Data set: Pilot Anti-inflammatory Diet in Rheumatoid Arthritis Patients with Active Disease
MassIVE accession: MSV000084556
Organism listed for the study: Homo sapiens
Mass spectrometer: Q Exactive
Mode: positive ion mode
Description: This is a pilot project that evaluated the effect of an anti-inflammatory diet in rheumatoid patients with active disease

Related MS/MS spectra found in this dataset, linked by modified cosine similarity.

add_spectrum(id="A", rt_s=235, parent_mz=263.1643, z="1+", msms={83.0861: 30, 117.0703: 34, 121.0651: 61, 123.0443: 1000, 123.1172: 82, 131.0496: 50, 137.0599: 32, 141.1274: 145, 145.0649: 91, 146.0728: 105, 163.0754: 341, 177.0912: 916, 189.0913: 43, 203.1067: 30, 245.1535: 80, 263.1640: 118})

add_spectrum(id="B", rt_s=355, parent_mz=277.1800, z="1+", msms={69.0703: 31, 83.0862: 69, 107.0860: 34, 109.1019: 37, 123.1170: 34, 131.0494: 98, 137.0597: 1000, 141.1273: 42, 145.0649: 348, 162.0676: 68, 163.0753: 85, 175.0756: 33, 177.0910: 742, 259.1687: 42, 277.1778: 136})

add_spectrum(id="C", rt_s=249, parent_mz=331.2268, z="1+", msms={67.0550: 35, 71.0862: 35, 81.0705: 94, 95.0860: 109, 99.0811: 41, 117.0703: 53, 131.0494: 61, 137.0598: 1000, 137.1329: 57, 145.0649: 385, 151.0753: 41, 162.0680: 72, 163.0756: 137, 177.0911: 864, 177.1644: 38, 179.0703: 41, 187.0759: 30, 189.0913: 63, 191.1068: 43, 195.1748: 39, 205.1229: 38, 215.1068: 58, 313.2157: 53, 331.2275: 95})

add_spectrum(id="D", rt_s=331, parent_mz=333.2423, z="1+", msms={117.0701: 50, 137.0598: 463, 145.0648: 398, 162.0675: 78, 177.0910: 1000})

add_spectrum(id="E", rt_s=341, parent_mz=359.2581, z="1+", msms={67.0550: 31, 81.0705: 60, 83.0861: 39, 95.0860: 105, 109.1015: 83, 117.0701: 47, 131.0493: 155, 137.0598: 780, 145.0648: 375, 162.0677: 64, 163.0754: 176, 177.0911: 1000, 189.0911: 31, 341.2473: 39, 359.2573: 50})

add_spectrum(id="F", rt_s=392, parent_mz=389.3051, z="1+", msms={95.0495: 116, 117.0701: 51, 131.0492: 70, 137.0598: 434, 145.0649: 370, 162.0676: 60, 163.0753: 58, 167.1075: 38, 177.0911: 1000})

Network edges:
D vs B: delta m/z 56.0623, +C4H8
E vs B: delta m/z 82.0782, +C6H10
C vs B: delta m/z 54.0468, +C4H6
B vs A: delta m/z 14.0157, +CH2
F vs B: delta m/z 112.1251, +C8H16

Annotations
B: Neutral formula C17H26O4 ([M+H-H2O]+); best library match 6-Gingerol, SMILES CCCCCC(O)CC(=O)CCc1ccc(O)c(OC)c1.
D: 10-Gingerol, C21H34O4, [M+H-H2O]+, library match (level 2). SMILES CCCCCCCCCC(O)CC(=O)CCc1ccc(O)c(OC)c1 The spectrum does not place double bonds or branches.
E: The ion is C23H35O3+.
C: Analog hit: 6-Gingerol | CCCCCC(O)CC(=O)CCc1ccc(O)c(OC)c1 | [M+H-H2O]+ | delta +54.0470 | +C4H6. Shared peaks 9, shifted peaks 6. Ion formula C21H31O3+. The formula is firmer than the structure.
A: The ion is C16H23O3+.
F: The ion is C25H41O3+. Likely class: Phenols.
